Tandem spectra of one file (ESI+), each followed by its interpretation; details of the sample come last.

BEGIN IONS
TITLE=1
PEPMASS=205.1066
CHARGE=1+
79.055 66 C6H7+
81.070 135 C6H9+
95.050 30
95.086 214 C7H11+
97.065 35
99.044 35
105.070 120 C8H9+
107.086 42 C8H11+ (CH6O5 lost)
109.065 50 C7H9O+ (C2H8O4 lost)
119.086 36
123.081 999
124.084 103
125.060 31
133.065 31
141.091 167 C8H13O2+ (CH2O2 + H2O lost)
147.080 41
149.096 180
151.075 555 C9H11O2+ (3 H2O lost)
152.079 69
161.096 31
169.086 349 C9H13O3+ (2 H2O lost)
170.089 47
187.096 268 C9H15O4+ (H2O lost)
188.103 38
189.130 36
END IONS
Ion C9H17O5+, likely [M+H]+ of C9H16O5; structure open. It comes off at 94 s.

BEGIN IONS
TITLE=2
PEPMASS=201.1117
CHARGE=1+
81.070 100 C6H9+
83.050 32
85.065 46 C5H9O+
93.070 104 C7H9+
95.049 60 C6H7O+
95.086 199 C7H11+
97.065 204 C6H9O+
99.044 999 C5H7O2+
99.081 98 C6H11O+
100.048 60
101.060 33
109.065 49 C7H9O+ (C3H8O3 lost)
109.101 67 C8H13+ (C2H4O4 lost)
111.081 38
119.086 96 C9H11+ (CH6O4 lost)
123.081 199
125.060 135 C7H9O2+ (C3H8O2 lost)
127.075 197 C7H11O2+ (C3H6O2 lost)
137.096 204 C9H13O+ (CH2O2 + H2O lost)
141.091 184 C8H13O2+ (C2H4O2 lost)
147.080 74 C10H11O+ (3 H2O lost)
155.106 281 C9H15O2+ (CH2O2 lost)
156.110 38
165.091 337 C10H13O2+ (2 H2O lost)
166.095 41
169.049 60
183.101 676 C10H15O3+ (H2O lost)
184.105 91
END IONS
Ion C10H17O4+, likely [M+H]+ of C10H16O4; structure open. It comes off at 93 s.
Ranked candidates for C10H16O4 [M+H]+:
- 6,9-dioxo-decanoic acid, CC(=O)CCC(=O)CCCCC(=O)O, p=31%
- none of these, p=69%

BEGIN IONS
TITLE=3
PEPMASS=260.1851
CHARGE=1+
86.060 216
95.049 58 C6H7O+
99.044 36
107.086 75 C8H11+
123.080 68
125.096 209
143.107 999 C8H15O2+
144.110 105
151.075 34
199.111 42
207.101 30
207.137 32
242.174 153 C13H24NO3+ (H2O lost)
243.178 34
260.185 240 C13H26NO4+ (precursor)
END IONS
Composition C13H26NO4+; not identified further. It comes off at 98 s.

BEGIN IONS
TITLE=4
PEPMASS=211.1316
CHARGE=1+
93.070 89 C7H9+
95.050 320 C6H7O+
95.086 54 C7H11+
99.044 999 C5H7O2+
100.048 63
107.049 224 C7H7O+
107.086 50 C8H11+
109.065 236 C7H9O+
111.081 49 C7H11O+
123.081 45
130.123 50
133.101 83 C10H13+ (C2H6O3 lost)
135.080 245
140.047 49
149.060 37
151.112 125 C10H15O+ (C2H4O2 lost)
153.091 163 C9H13O2+ (C3H6O lost)
155.070 84 C8H11O3+ (C4H8 lost)
163.039 58
163.075 187 C10H11O2+ (C2H8O lost)
167.070 559 C9H11O3+ (C3H8 lost)
169.122 302 C10H17O2+ (C2H2O lost)
170.126 37
175.111 38
193.136 58
195.101 138 C11H15O3+ (CH4 lost)
195.149 48
211.131 43 C12H19O3+ (precursor)
END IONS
Ion C12H19O3+, likely [M+H]+ of C12H18O3; structure open. It comes off at 107 s.

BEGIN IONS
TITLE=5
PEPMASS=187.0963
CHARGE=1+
79.055 89 C6H7+
81.070 158 C6H9+
95.086 311 C7H11+ (C2H4O4 lost)
105.070 101 C8H9+ (CH6O4 lost)
109.065 35
115.039 92 C5H7O3+ (C4H8O lost)
123.081 999
124.084 104
129.091 73 C7H13O2+ (C2H2O2 lost)
141.091 127 C8H13O2+ (CH2O2 lost)
151.075 365 C9H11O2+ (2 H2O lost)
152.079 48
155.034 37
169.086 179 C9H13O3+ (H2O lost)
187.096 91 C9H15O4+ (precursor)
END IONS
Composition C9H15O4+; not identified further. It comes off at 93 s.

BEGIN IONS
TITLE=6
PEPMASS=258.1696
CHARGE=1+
95.049 117 C6H7O+
95.086 72 C7H11+
99.044 114 C5H7O2+
109.065 106 C7H9O+
123.080 72
125.060 63 C7H9O2+
130.050 243 C5H8NO3+
130.123 66 C7H16NO+
139.075 114 C8H11O2+
141.091 66 C8H13O2+
146.044 101 C5H8NO4+
156.138 753 C9H18NO+
167.070 262
168.140 119
170.057 97
183.099 62
185.081 78 C9H13O4+ (C4H11N lost)
195.101 68 C11H15O3+ (C2H9NO lost)
196.133 999 C11H18NO2+ (C2H6O2 lost)
197.136 68
198.152 94
212.164 68 C12H22NO2+ (CH2O2 lost)
216.163 82
223.096 100
225.111 71
241.107 110
242.138 464 C12H20NO4+ (CH4 lost)
258.173 82
END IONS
Tentative composition C13H24NO4+. It comes off at 104 s.

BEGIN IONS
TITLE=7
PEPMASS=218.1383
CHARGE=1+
95.086 36
99.044 278 C5H7O2+
123.080 72
125.060 40 C7H9O2+ (C3H11NO2 lost)
127.075 66 C7H11O2+ (C3H9NO2 lost)
137.096 67 C9H13O+ (CH7NO3 lost)
141.091 45 C8H13O2+ (C2H7NO2 lost)
155.106 136 C9H15O2+ (CH5NO2 lost)
165.091 238 C10H13O2+ (2 H2O + NH3 lost)
183.101 999 C10H15O3+ (H2O + NH3 lost)
184.105 139
END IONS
Ion C10H20NO4+, likely [M+NH4]+ of C10H16O4; structure open. It comes off at 95 s.
Ranked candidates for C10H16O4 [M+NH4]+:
- 6,9-dioxo-decanoic acid, CC(=O)CCC(=O)CCCCC(=O)O, p=18%
- none of these, p=82%

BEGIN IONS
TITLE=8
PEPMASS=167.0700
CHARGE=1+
79.055 49 C6H7+ (C3H4O3 lost)
81.070 54 C6H9+ (C3H2O3 lost)
84.960 39
93.070 41 C7H9+ (C2H2O3 lost)
95.050 27 C6H7O+ (C3H4O2 lost)
95.086 43 C7H11+ (C2O3 lost)
97.065 22 C6H9O+ (C3H2O2 lost)
99.044 22 C5H7O2+ (C4H4O lost)
105.070 23 C8H9+ (CH2O3 lost)
107.049 32 C7H7O+ (C2H4O2 lost)
107.086 111
109.029 65 C6H5O2+ (C3H6O lost)
109.065 154 C7H9O+ (C2H2O2 lost)
111.044 142 C6H7O2+ (C3H4O lost)
121.101 51
123.044 70 C7H7O2+ (C2H4O lost)
123.080 72
124.052 31 C7H8O2+•
125.060 76 C7H9O2+ (C2H2O lost)
126.031 38 C6H6O3+•
131.085 29
141.054 197 C7H9O3+ (C2H2 lost)
141.091 46
149.096 67
151.039 43 C8H7O3+ (CH4 lost)
151.075 36
152.047 30 C8H8O3+•
167.070 999 C9H11O3+ (precursor)
END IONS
Composition C9H11O3+; not identified further. It comes off at 109 s.

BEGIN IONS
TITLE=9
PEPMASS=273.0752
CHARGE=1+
95.050 70 C6H7O+
99.044 47 C5H7O2+
109.065 36
121.065 49 C8H9O+
123.044 999 C7H7O2+
124.047 82
135.044 49 C8H7O2+
139.039 40 C7H7O3+
147.044 37
149.060 155 C9H9O2+
151.075 78
153.056 33
153.072 45
153.091 55
163.039 81 C9H7O3+
169.086 32
181.065 136 C13H9O+ (C2H4O4 lost)
209.060 56 C14H9O2+ (CH2O2 + H2O lost)
213.091 160
227.022 54
241.085 156
242.090 44
END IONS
Composition C15H13O5+; not identified further. It comes off at 104 s.

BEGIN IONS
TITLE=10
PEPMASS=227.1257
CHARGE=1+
81.070 43 C6H9+
93.070 50 C7H9+
95.050 482 C6H7O+
95.086 42 C7H11+
99.044 224 C5H7O2+
107.086 52 C8H11+
109.065 142 C7H9O+
109.101 105 C8H13+
111.081 51 C7H11O+
121.101 41
123.080 96
125.060 70 C7H9O2+
135.080 55
139.075 39 C8H11O2+ (C2H9NaO2 lost)
149.096 52
151.075 69
151.111 56 C10H15O+ (H5NaO3 lost)
153.091 198 C9H13O2+ (CH7NaO2 lost)
165.091 41
167.070 170
167.106 44 C10H15O2+ (H5NaO2 lost)
169.086 41
169.122 70 C10H17O2+ (H3NaO2 lost)
178.062 65
181.049 66
181.085 61
209.081 74
227.125 999 C10H20NaO4+ (precursor)
END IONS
Composition C10H20NaO4+; not identified further. May be an in-source fragment. It comes off at 106 s.

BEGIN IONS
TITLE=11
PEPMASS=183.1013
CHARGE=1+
81.070 121 C6H9+
83.050 40 C5H7O+
93.070 374 C7H9+ (C3H6O3 lost)
95.049 59 C6H7O+ (C4H8O2 lost)
95.086 297 C7H11+ (C3H4O3 lost)
97.065 428 C6H9O+ (C4H6O2 lost)
99.044 483 C5H7O2+ (C5H8O lost)
101.060 59 C5H9O2+ (C5H6O lost)
105.070 46 C8H9+ (C2H6O3 lost)
109.065 48 C7H9O+ (C3H6O2 lost)
109.101 131 C8H13+ (C2H2O3 lost)
113.060 40 C6H9O2+ (C4H6O lost)
113.964 46
119.086 177 C9H11+ (CH2O2 + H2O lost)
123.080 577
124.084 63
125.060 999 C7H9O2+ (C3H6O lost)
126.063 86
127.075 94 C7H11O2+ (C3H4O lost)
137.096 576 C9H13O+ (CH2O2 lost)
138.091 63
138.100 58
141.091 93 C8H13O2+ (C2H2O lost)
147.080 224 C10H11O+ (2 H2O lost)
155.106 203 C9H15O2+ (CO lost)
165.091 836 C10H13O2+ (H2O lost)
166.096 95
183.101 489 C10H15O3+ (precursor)
END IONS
Composition C10H15O3+; not identified further. It comes off at 97 s.

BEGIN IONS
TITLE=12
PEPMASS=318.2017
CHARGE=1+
85.040 256 C3H5N2O+
113.071 89 C5H9N2O+
116.071 494 C5H10NO2+
137.071 139 C7H9N2O+
159.076 144 C6H11N2O3+
182.092 173
183.076 33
200.103 999 C8H14N3O3+
201.106 108
203.139 36
261.130 99
282.181 56 C14H24N3O3+ (2 H2O lost)
300.191 132 C14H26N3O4+ (H2O lost)
318.202 181 C14H28N3O5+ (precursor)
END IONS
Tentative composition C14H28N3O5+. It comes off at 100 s.

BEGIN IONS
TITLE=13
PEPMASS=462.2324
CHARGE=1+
85.029 35
95.049 32
105.070 33
111.044 39
119.086 38
123.081 37
135.080 93
157.101 38
159.080 42 C11H11O+
159.117 40 C12H15+
161.098 59
165.091 57 C10H13O2+
173.132 34
175.075 105 C11H11O2+
175.111 60 C12H15O+
187.111 82 C13H15O+
189.091 41 C12H13O2+
193.086 44 C11H13O3+
199.111 46 C14H15O+
201.127 71 C14H17O+
203.106 136 C13H15O2+
211.112 58 C15H15O+
217.122 78 C14H17O2+
229.122 79 C15H17O2+
247.132 316 C15H19O3+
248.136 59
265.143 999 C15H21O4+
266.146 188
END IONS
Ion C21H36NO10+, likely [M+NH4]+ of C21H32O10; structure open. Likely class: Prenol lipids. It comes off at 96 s.
Ranked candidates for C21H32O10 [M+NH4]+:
- dihydrophaseic acid 4-O-glucoside, CC(C=CC1(O)C2(C)COC1(C)CC(OC1OC(CO)C(O)C(O)C1O)C2)=CC(=O)O, p=28%
- CC1C2(OC3OC(CO)C(O)C(O)C3O)CC34CC(=O)OC3(CC(O)C4C)C1(C)CO2, p=5%
- none of these, p=67%

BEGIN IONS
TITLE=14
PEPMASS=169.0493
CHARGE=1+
79.055 45 C6H7+ (C2H2O4 lost)
81.034 69 C5H5O+ (C3H4O3 lost)
81.070 135 C6H9+ (C2O4 lost)
83.050 40 C5H7O+ (C3H2O3 lost)
95.050 55 C6H7O+ (C2H2O3 lost)
95.086 104
105.070 37
107.086 79
109.029 383 C6H5O2+ (C2H4O2 lost)
109.065 615
109.101 36
110.068 61
111.008 44 C5H3O3+ (C3H6O lost)
111.044 352 C6H7O2+ (C2H2O2 lost)
123.081 316
123.117 78
124.084 32
126.031 181 C6H6O3+•
127.075 33
141.054 999 C7H9O3+ (CO lost)
142.058 88
151.075 229
152.079 33
153.091 39
154.026 50
155.034 36
169.049 624 C8H9O4+ (precursor)
END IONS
Composition C8H9O4+; not identified further. It comes off at 99 s.

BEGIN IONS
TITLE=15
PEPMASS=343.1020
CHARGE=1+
81.034 32
85.029 46 C4H5O2+
89.060 138 C4H9O2+
123.044 179 C7H7O2+
133.086 102 C6H13O3+
140.047 66
147.044 44 C9H7O2+
155.070 53 C8H11O3+
163.039 57 C9H7O3+
165.054 118 C9H9O3+
177.055 37
181.049 999 C9H9O4+
182.053 118
193.049 313 C10H9O4+
199.060 40 C9H11O5+
325.091 32
327.085 51
327.201 55
END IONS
Composition C15H19O9+; not identified further. It comes off at 109 s.

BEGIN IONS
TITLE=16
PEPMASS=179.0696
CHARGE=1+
79.055 36
91.055 103 C7H7+ (C3H4O3 lost)
93.070 75 C7H9+ (C3H2O3 lost)
95.050 81 C6H7O+ (C4H4O2 lost)
99.044 41 C5H7O2+ (C5H4O lost)
105.070 66 C8H9+ (C2H2O3 lost)
107.086 55 C8H11+ (C2O3 lost)
109.065 37
119.049 450 C8H7O+ (C2H4O2 lost)
119.086 79
120.053 46
121.065 91 C8H9O+ (C2H2O2 lost)
121.101 42
123.081 75
133.101 88
135.080 137
137.060 50 C8H9O2+ (C2H2O lost)
137.096 81
139.039 35
147.044 999 C9H7O2+ (CH4O lost)
148.047 122
151.112 54
160.076 155
161.079 48
161.096 73
163.075 165
163.111 44
179.070 173 C10H11O3+ (precursor)
END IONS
Composition C10H11O3+; not identified further. It comes off at 104 s.

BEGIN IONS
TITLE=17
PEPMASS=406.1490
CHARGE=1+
86.060 33
87.044 74 C4H7O2+
104.071 286 C4H10NO2+
123.044 132 C7H7O2+
139.039 81 C7H7O3+
147.044 49 C9H7O2+
151.039 528 C8H7O3+
152.042 54
163.039 38
165.054 50 C9H9O3+
181.049 68 C9H9O4+
193.049 45 C10H9O4+
285.075 45 C16H13O5+
303.086 999 C16H15O6+
304.089 214
END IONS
Ion C20H24NO8+, likely [M+H]+ of C20H23NO8; structure open. Likely class: Flavonoids. It comes off at 101 s.
Ranked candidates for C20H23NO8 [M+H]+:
- O=C(O)CCCNCc1c(O)cc(O)c2c1OC(c1ccc(O)c(O)c1)C(O)C2 (in silico), p=20%
- none of these, p=80%

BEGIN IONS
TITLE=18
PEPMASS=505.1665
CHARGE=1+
123.044 37
137.060 151 C8H9O2+
139.039 60
203.052 999 C6H12NaO6+
204.056 81
325.104 166 C17H18NaO5+
505.167 714 C23H30NaO11+ (precursor)
END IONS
Tentative: Hovetrichoside A (C23H30O11, [M+Na]+), COc1cc(C(CO)C(OC2OC(CO)C(O)C(O)C2O)c2ccc(O)c(OC)c2)ccc1O, or a close isomer. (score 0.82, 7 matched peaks). It comes off at 103 s.

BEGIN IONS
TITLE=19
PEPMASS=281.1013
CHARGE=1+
81.034 790 C5H5O+
151.074 71
176.083 83
178.062 83
181.085 118 C10H13O3+
191.070 194 C11H11O3+ (C3H6O3 lost)
192.077 136 C11H12O3+•
195.101 88 C11H15O3+ (C3H2O3 lost)
197.081 77 C10H13O4+ (C4H4O2 lost)
204.078 224 C12H12O3+•
205.049 88 C11H9O4+ (C3H8O2 lost)
206.057 144 C11H10O4+•
207.101 102 C12H15O3+ (C2H2O3 lost)
208.073 69
209.080 164 C11H13O4+ (C3H4O2 lost)
219.065 145 C12H11O4+ (C2H6O2 lost)
220.072 200 C12H12O4+•
221.080 559 C12H13O4+ (C2H4O2 lost)
222.084 94
223.095 251
234.088 144 C13H14O4+•
235.096 238 C13H15O4+ (CH2O2 lost)
248.067 83
250.083 85
251.090 117 C13H15O5+ (CH2O lost)
263.091 999 C14H15O5+ (H2O lost)
264.095 183
281.101 289 C14H17O6+ (precursor)
END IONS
Composition C14H17O6+; not identified further. It comes off at 109 s.

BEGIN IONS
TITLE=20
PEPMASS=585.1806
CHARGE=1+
85.029 40 C4H5O2+
97.029 32
123.044 435 C7H7O2+
124.047 36
139.039 999 C7H7O3+
140.042 89
147.044 114 C9H7O2+
151.039 37
163.039 46 C9H7O3+
165.054 240 C9H9O3+
181.049 42 C9H9O4+
207.065 52 C11H11O4+
235.060 54 C12H11O5+
271.081 66 C12H15O7+
273.075 33
291.086 478 C15H15O6+
292.089 99
383.096 35
END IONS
Ion C26H33O15+, likely [M+H]+ of C26H32O15; structure open. Likely class: Flavonoids. It comes off at 96 s.

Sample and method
Listed for the study as a whole: Homo sapiens, environmental samples
Mass spectrometer: Orbitrap (Q-Exactive)
Study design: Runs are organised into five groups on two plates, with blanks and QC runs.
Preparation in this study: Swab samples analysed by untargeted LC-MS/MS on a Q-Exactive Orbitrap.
Material: swab
Repository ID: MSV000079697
